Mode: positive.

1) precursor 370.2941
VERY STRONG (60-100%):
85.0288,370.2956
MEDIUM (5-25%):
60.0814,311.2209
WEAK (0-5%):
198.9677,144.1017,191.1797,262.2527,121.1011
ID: Level 3: CAR 14:1 | C21H39NO4 | [M+H]+. Eluted at 99 s.
Assigned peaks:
  370.2956 C21H40NO4+ precursor
  311.2209 C18H31O4+ loss of C3H9N
  85.0288 C4H5O2+
  60.0814 C3H10N+

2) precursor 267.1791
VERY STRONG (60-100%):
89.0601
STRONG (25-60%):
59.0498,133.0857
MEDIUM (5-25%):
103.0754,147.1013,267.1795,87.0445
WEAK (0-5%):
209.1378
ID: Likely formula C12H26O6 ([M+H]+, ion C12H27O6+). Confidence 1.00. Eluted at 63 s.
Structure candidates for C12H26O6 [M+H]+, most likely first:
  CC(O)COCCOCCOCCOCC(C)O (0.08)
  CC(CO)OCCOCCOCCOC(C)CO (0.05)
  OCCCOCCOCCOCCOCCCO (0.05)
  CC(CO)OCC(C)OCCOCCOCCO (in silico) (0.04)
  CC(O)COC(C)COCCOCCOCCO (in silico) (0.03)
  none of these (0.75)
Assigned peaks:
  267.1795 C12H27O6+ precursor
  147.1013 C7H15O3+ loss of C5H12O3
  133.0857 C6H13O3+ loss of C6H14O3
  103.0754 C5H11O2+ loss of C7H16O4
  89.0601 C4H9O2+ loss of C8H18O4
  87.0445 C4H7O2+ loss of C8H20O4
  59.0498 C3H7O+

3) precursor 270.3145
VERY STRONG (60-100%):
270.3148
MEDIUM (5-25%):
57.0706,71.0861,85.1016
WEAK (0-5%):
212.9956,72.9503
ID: The ion is C18H40N+. Confidence 1.00. Eluted at 69 s.
Assigned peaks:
  270.3148 C18H40N+ precursor
  85.1016 C6H13+ loss of C12H27N
  71.0861 C5H11+ loss of C13H29N
  57.0706 C4H9+

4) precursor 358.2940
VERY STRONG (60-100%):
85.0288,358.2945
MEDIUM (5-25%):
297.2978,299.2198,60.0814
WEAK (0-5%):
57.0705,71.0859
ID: Fragments are those of a acylcarnitine. Mass fits CAR 13:0, C20H39NO4, as [M+H]+. Eluted at 99 s.
Assigned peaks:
  358.2945 C20H40NO4+ precursor
  85.0288 C4H5O2+
  60.0814 C3H10N+

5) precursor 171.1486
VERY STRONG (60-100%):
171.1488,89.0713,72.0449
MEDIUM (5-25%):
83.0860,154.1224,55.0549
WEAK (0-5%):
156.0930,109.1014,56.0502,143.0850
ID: Likely formula C9H18N2O ([M+H]+, ion C9H19N2O+). Confidence 0.89. Eluted at 53 s.
Structure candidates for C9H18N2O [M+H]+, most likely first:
  3-Cyclohexyl-1,1-dimethylurea, CN(C)C(=O)NC1CCCCC1 (0.28)
  none of these (0.72)
Assigned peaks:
  171.1488 C9H19N2O+ precursor
  154.1224 C9H16NO+ loss of NH3
  109.1014 C8H13+ loss of CH6N2O
  89.0713 C3H9N2O+ loss of C6H10
  83.0860 C6H11+ loss of C3H8N2O
  72.0449 C3H6NO+ loss of C6H13N
  55.0549 C4H7+ loss of C5H12N2O

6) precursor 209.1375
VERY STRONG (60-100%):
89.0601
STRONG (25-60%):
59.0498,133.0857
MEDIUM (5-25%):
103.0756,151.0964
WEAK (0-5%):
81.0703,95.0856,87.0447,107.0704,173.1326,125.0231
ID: Likely formula C9H20O5 ([M+H]+, ion C9H21O5+). Confidence 1.00. Eluted at 69 s.
Structure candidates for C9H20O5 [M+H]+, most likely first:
  2-[2-[2-(2-hydroxyethoxy)ethoxy]ethoxy]propan-1-ol, CC(CO)OCCOCCOCCO (in silico) (0.16)
  COCCOCCOCCOCCO (0.06)
  none of these (0.78)
Assigned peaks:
  151.0964 C6H15O4+ loss of C3H6O
  133.0857 C6H13O3+ loss of C3H8O2
  103.0756 C5H11O2+ loss of C4H10O3
  95.0856 C7H11+ loss of C2H10O5
  89.0601 C4H9O2+ loss of C5H12O3
  81.0703 C6H9+ loss of C3H12O5
  59.0498 C3H7O+ loss of C6H14O4

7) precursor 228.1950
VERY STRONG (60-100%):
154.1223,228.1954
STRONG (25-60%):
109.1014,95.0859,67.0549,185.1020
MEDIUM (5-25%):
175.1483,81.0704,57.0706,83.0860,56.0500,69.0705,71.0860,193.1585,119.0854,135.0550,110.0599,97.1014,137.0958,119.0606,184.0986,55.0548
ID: Likely formula C13H25NO2 ([M+H]+, ion C13H26NO2+). Confidence 0.91. Eluted at 66 s.
Structure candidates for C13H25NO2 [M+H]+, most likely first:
  13-aminotridec-8-enoic acid, NCCCCC=CCCCCCCC(=O)O (0.08)
  butyl 2-[1-(aminomethyl)cyclohexyl]acetate, CCCCOC(=O)CC1(CN)CCCCC1 (0.07)
  1-(heptan-2-ylamino)cyclopentane-1-carboxylic acid, CCCCCC(C)NC1(C(=O)O)CCCC1 (0.03)
  none of these (0.82)
Assigned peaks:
  228.1954 C13H26NO2+ precursor
  193.1585 C13H21O+ loss of H2O + NH3
  175.1483 C13H19+ loss of 2 H2O + NH3
  154.1223 C9H16NO+ loss of C4H10O
  119.0854 C9H11+ loss of C4H15NO2
  110.0599 C6H8NO+ loss of C7H18O
  109.1014 C8H13+ loss of C5H13NO2
  97.1014 C7H13+ loss of C6H13NO2
  95.0859 C7H11+ loss of C6H15NO2
  83.0860 C6H11+ loss of C7H15NO2
  81.0704 C6H9+ loss of C7H17NO2
  71.0860 C5H11+ loss of C8H15NO2
  69.0705 C5H9+ loss of C8H17NO2
  67.0549 C5H7+ loss of C8H19NO2
  57.0706 C4H9+ loss of C9H17NO2
  56.0500 C3H6N+ loss of C10H20O2
  55.0548 C4H7+ loss of C9H19NO2

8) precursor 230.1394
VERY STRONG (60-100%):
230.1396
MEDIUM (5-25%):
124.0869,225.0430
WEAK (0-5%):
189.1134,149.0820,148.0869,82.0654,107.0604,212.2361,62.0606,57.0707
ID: The ion is C12H16N5+. Confidence 0.94. Eluted at 102 s.
Assigned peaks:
  230.1396 C12H16N5+ precursor
  189.1134 C10H13N4+ loss of C2H3N
  149.0820 C7H9N4+ loss of C5H7N
  148.0869 C8H10N3+ loss of C4H6N2
  124.0869 C6H10N3+ loss of C6H6N2
  107.0604 C6H7N2+ loss of C6H9N3
  82.0654 C5H8N+ loss of C7H8N4
  57.0707 C4H9+ loss of C8H7N5

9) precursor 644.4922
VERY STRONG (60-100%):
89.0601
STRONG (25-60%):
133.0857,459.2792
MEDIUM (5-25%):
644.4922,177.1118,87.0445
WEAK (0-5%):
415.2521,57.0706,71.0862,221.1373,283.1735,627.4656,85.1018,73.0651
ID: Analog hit: Polidocanol | CCCCCCCCCCCCOCCOCCOCCOCCOCCOCCOCCOCCOCCO | [M+NH4]+ | delta +44.0262 | +C2H4O. Formula C32H66O11, [M+NH4]+. The scaffold is a hypothesis. Eluted at 53 s.
Assigned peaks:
  644.4922 C32H70NO11+ precursor
  627.4656 C32H67O11+ loss of NH3
  459.2792 C20H43O11+ loss of C12H27N
  177.1118 C8H17O4+
  133.0857 C6H13O3+
  89.0601 C4H9O2+
  87.0445 C4H7O2+
  85.1018 C6H13+
  73.0651 C4H9O+
  71.0862 C5H11+
  57.0706 C4H9+

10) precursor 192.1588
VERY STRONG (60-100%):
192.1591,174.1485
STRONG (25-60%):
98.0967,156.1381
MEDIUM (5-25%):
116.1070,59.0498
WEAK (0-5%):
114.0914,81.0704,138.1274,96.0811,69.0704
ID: Level 2: Triisopropanolamine | C9H21NO3 | [M+H]+ | CC(O)CN(CC(C)O)CC(C)O. Eluted at 59 s.
Assigned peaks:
  192.1591 C9H22NO3+ precursor
  174.1485 C9H20NO2+ loss of H2O
  156.1381 C9H18NO+ loss of 2 H2O
  138.1274 C9H16N+ loss of 3 H2O
  116.1070 C6H14NO+ loss of C3H8O2
  114.0914 C6H12NO+ loss of C3H10O2
  98.0967 C6H12N+ loss of C3H10O3
  96.0811 C6H10N+ loss of C3H12O3
  81.0704 C6H9+ loss of C3H13NO3
  59.0498 C3H7O+ loss of C6H15NO2

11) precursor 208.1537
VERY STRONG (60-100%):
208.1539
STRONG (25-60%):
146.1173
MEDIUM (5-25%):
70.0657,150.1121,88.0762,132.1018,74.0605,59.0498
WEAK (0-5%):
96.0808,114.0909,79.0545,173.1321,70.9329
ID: The ion is C9H22NO4+. Confidence 1.00. Eluted at 105 s.
Assigned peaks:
  208.1539 C9H22NO4+ precursor
  150.1121 C6H16NO3+ loss of C3H6O
  146.1173 C7H16NO2+ loss of C2H6O2
  132.1018 C6H14NO2+ loss of C3H8O2
  96.0808 C6H10N+ loss of C3H12O4
  88.0762 C4H10NO+ loss of C5H12O3
  74.0605 C3H8NO+ loss of C6H14O3
  70.0657 C4H8N+ loss of C5H14O4
  59.0498 C3H7O+ loss of C6H15NO3

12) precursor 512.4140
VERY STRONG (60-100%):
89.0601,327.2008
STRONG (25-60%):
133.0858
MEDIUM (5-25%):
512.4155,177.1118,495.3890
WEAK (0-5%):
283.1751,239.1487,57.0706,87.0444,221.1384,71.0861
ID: Likely formula C26H54O8 ([M+NH4]+, ion C26H58NO8+). Confidence 0.95. Eluted at 48 s.
Structure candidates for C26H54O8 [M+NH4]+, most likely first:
  Dodecylheptaglycol, CCCCCCCCCCCCOCCOCCOCCOCCOCCOCCOCCO (0.30)
  CCCCCCCCCCC(C)OCCOCCOCCOCCOCCOCCOCCO (in silico) (0.05)
  none of these (0.65)
Assigned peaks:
  512.4155 C26H58NO8+ precursor
  495.3890 C26H55O8+ loss of NH3
  327.2008 C14H31O8+ loss of C12H27N
  177.1118 C8H17O4+
  133.0858 C6H13O3+
  89.0601 C4H9O2+

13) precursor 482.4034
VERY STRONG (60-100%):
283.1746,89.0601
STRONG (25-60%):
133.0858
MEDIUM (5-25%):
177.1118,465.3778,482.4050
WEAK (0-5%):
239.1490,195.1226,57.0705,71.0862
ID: Likely formula C25H52O7 ([M+NH4]+, ion C25H56NO7+). Confidence 0.92. Eluted at 48 s.
Structure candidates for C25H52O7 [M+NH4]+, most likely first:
  CCCCCCCCCCCCCOCCOCCOCCOCCOCCOCCO (0.28)
  CCCCCCCCCCCC(C)OCCOCCOCCOCCOCCOCCO (in silico) (0.06)
  none of these (0.66)
Assigned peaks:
  482.4050 C25H56NO7+ precursor
  465.3778 C25H53O7+ loss of NH3
  283.1746 C12H27O7+ loss of C13H29N

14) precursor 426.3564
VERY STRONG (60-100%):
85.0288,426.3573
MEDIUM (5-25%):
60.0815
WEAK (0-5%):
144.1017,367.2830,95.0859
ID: The ion is C25H48NO4+. Class: Fatty Acyls. Confidence 1.00. Eluted at 85 s.
Assigned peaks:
  426.3573 C25H48NO4+ precursor
  85.0288 C4H5O2+
  60.0815 C3H10N+

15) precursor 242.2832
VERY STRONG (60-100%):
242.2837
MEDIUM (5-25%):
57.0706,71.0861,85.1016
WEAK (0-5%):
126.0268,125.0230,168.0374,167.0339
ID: The ion is C16H36N+. Class: Organonitrogen compounds. Confidence 1.00. Eluted at 69 s.
Assigned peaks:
  242.2837 C16H36N+ precursor
  85.1016 C6H13+ loss of C10H23N
  71.0861 C5H11+ loss of C11H25N
  57.0706 C4H9+ loss of C12H27N

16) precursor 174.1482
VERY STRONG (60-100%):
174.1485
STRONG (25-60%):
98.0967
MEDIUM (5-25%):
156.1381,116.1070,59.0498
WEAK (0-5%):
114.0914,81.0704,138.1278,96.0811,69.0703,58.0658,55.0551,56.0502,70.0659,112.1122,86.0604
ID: The ion is C9H20NO2+. Confidence 1.00. Eluted at 65 s.
Structure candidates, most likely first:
  Triisopropanolamine, CC(O)CN(CC(C)O)CC(C)O as [M+H-H2O]+ (0.30)
  1-(2,6-dimethylmorpholin-4-yl)propan-2-ol, CC(O)CN1CC(C)OC(C)C1 as [M+H]+ (0.14)
  none of these (0.56)
Assigned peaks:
  174.1485 C9H20NO2+ precursor
  156.1381 C9H18NO+ loss of H2O
  138.1278 C9H16N+ loss of 2 H2O
  116.1070 C6H14NO+ loss of C3H6O
  114.0914 C6H12NO+ loss of C3H8O
  98.0967 C6H12N+ loss of C3H8O2
  96.0811 C6H10N+ loss of C3H10O2
  81.0704 C6H9+ loss of C3H11NO2
  69.0703 C5H9+ loss of C4H11NO2
  59.0498 C3H7O+ loss of C6H13NO
  58.0658 C3H8N+ loss of C6H12O2

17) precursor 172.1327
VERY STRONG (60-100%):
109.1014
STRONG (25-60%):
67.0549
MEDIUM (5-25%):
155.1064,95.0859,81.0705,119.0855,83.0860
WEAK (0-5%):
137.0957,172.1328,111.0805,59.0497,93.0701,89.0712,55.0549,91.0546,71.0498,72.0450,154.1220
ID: The ion is C9H18NO2+. Confidence 1.00. Eluted at 53 s.
Assigned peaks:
  172.1328 C9H18NO2+ precursor
  155.1064 C9H15O2+ loss of NH3
  137.0957 C9H13O+ loss of H2O + NH3
  119.0855 C9H11+ loss of 2 H2O + NH3
  109.1014 C8H13+ loss of CH5NO2
  95.0859 C7H11+ loss of C2H7NO2
  83.0860 C6H11+ loss of C3H7NO2
  81.0705 C6H9+ loss of C3H9NO2
  67.0549 C5H7+ loss of C4H11NO2

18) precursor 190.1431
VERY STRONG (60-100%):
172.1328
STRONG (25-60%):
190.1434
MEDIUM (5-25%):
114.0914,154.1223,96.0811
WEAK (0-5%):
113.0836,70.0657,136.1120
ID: Likely formula C9H19NO3 ([M+H]+, ion C9H20NO3+). Confidence 0.99. Eluted at 56 s.
Assigned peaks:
  190.1434 C9H20NO3+ precursor
  172.1328 C9H18NO2+ loss of H2O
  154.1223 C9H16NO+ loss of 2 H2O
  114.0914 C6H12NO+ loss of C3H8O2
  96.0811 C6H10N+ loss of C3H10O3

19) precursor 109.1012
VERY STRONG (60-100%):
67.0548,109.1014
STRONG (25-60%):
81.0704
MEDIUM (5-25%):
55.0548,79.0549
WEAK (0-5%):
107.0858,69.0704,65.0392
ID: The ion is C8H13+. Confidence 1.00. Eluted at 53 s.
Assigned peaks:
  109.1014 C8H13+ precursor
  81.0704 C6H9+ loss of C2H4
  79.0549 C6H7+ loss of C2H6
  67.0548 C5H7+ loss of C3H6
  55.0548 C4H7+ loss of C4H6

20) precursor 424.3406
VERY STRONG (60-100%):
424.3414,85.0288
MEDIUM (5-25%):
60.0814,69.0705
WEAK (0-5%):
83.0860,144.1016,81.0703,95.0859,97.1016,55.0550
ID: The ion is C25H46NO4+. Confidence 1.00. Eluted at 88 s.
Assigned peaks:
  424.3414 C25H46NO4+ precursor
  144.1016 C7H14NO2+
  85.0288 C4H5O2+
  83.0860 C6H11+
  81.0703 C6H9+
  69.0705 C5H9+
  60.0814 C3H10N+

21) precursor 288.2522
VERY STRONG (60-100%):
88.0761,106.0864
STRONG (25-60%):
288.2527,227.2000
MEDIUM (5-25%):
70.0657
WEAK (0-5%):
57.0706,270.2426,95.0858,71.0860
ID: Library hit: Lauryl diethanolamide; C16H33NO3; [M+H]+; C(O)CN(CCO)C(=O)CCCCCCCCCCC. Chain isomers are possible. Eluted at 51 s.
Assigned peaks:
  288.2527 C16H34NO3+ precursor
  270.2426 C16H32NO2+ loss of H2O
  227.2000 C14H27O2+ loss of C2H7NO
  106.0864 C4H12NO2+ loss of C12H22O
  95.0858 C7H11+ loss of C9H23NO3
  88.0761 C4H10NO+
  71.0860 C5H11+
  70.0657 C4H8N+

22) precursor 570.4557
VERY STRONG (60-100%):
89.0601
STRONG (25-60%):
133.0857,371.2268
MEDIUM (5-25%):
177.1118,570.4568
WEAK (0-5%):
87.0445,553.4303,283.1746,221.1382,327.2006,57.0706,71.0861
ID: Likely formula C29H60O9 ([M+NH4]+, ion C29H64NO9+). Confidence 0.96. Eluted at 48 s.
Structure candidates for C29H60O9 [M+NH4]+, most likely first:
  CCCCCCCCCCCC(C)OCCOCCOCCOCCOCCOCCOCCOCCO (0.26)
  CCCCCCCCCCCCCOCCOCCOCCOCCOCCOCCOCCOCCO (0.14)
  CCCCCCCCCCC(CC)OCCOCCOCCOCCOCCOCCOCCOCCO (in silico) (0.04)
  CCCCCCC(CCCCCC)OCCOCCOCCOCCOCCOCCOCCOCCO (in silico) (0.03)
  none of these (0.53)
Assigned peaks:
  570.4568 C29H64NO9+ precursor
  371.2268 C16H35O9+ loss of C13H29N
  177.1118 C8H17O4+
  133.0857 C6H13O3+
  89.0601 C4H9O2+
  87.0445 C4H7O2+

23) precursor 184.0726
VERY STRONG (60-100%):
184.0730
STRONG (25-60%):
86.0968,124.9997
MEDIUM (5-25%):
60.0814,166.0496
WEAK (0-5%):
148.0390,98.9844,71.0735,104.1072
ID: [M]+ of Phosphocholine (C5H15NO4P); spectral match. C[N+](C)(C)CCOP(=O)(O)O. Eluted at 72 s.
Assigned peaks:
  184.0730 C5H15NO4P+ precursor
  124.9997 C2H6O4P+ loss of C3H9N
  104.1072 C5H14NO+ choline
  98.9844 H4O4P+ loss of C5H11N
  86.0968 C5H12N+ loss of H3PO4
  60.0814 C3H10N+ protonated trimethylamine

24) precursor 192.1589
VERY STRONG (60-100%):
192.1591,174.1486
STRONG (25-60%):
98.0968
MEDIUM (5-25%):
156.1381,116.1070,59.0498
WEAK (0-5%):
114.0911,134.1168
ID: [M+H]+, C9H21NO3, CC(O)CN(CC(C)O)CC(C)O, Triisopropanolamine [level 2]. Eluted at 85 s.
Assigned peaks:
  192.1591 C9H22NO3+ precursor
  174.1486 C9H20NO2+ loss of H2O
  156.1381 C9H18NO+ loss of 2 H2O
  116.1070 C6H14NO+ loss of C3H8O2
  114.0911 C6H12NO+ loss of C3H10O2
  98.0968 C6H12N+ loss of C3H10O3
  59.0498 C3H7O+ loss of C6H15NO2

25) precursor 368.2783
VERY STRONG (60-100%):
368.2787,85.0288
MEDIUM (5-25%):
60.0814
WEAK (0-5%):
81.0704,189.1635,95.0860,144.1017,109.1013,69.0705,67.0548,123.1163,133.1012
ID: Lipid: CAR 14:2 (C21H37NO4, [M+H]+). The chain is known only by its carbons and double bonds. Eluted at 109 s.
Assigned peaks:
  368.2787 C21H38NO4+ precursor
  189.1635 C14H21+ loss of C7H17NO4
  95.0860 C7H11+
  85.0288 C4H5O2+
  81.0704 C6H9+
  60.0814 C3H10N+

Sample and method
Organism or sample type: Homo sapiens
Acquired on: Q-Exactive HF
Treatment: after mindfulness training
Time: after training
Title: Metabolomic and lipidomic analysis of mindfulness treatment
